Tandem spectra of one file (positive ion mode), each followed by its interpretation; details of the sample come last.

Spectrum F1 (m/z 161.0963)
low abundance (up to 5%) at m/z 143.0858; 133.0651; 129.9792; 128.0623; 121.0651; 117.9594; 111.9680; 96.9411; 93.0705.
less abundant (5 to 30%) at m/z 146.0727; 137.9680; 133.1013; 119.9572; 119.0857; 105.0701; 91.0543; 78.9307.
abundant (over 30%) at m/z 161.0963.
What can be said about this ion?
Ion formula C11H13O+; adduct and structure open. (p = 0.99). Observed at 7.9 min.

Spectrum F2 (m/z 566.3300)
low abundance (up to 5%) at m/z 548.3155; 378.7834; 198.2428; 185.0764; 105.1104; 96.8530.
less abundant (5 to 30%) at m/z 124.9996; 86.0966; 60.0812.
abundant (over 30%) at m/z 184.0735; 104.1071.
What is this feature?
Main product ions: 184.0735 C5H15NO4P+, 104.1071 C5H14NO+. The ion is best explained as C23H53NO12P+. Observed at 5.8 min.

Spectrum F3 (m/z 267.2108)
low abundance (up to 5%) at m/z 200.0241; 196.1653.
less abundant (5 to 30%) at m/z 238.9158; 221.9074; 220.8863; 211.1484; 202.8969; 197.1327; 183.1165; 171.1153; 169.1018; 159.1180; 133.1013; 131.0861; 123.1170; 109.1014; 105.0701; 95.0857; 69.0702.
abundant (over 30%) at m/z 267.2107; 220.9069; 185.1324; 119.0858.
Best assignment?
Main product ions: 185.1324 C14H17+, 119.0858 C9H11+. Ion formula C20H27+; adduct and structure open. (p = 0.99). Observed at 7.9 min.

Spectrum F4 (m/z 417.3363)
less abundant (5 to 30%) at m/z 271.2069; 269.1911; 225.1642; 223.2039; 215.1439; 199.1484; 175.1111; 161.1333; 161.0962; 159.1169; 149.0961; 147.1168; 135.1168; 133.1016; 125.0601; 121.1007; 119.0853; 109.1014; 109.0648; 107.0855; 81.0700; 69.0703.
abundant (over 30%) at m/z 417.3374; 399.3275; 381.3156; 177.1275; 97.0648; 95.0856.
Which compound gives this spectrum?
Main product ions: 399.3275 C27H43O2+, 177.1275 C12H17O+, 97.0648 C6H9O+. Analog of 7alpha-Hydroxy-4-cholesten-3-one (CC(C)CCCC(C)C1CCC2C3C(O)C=C4CC(=O)CCC4(C)C3CCC12C); mass difference +15.9949, +O. So [M+H]+ of C27H44O3. The formula is firmer than the structure. Observed at 6.4 min.

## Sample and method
Species: Mus musculus
MS platform: Q Exactive
Method: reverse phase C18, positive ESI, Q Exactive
Extract: methanol-water (1:1)
Project: ABX 3D Mouse Plates 1-16
MassIVE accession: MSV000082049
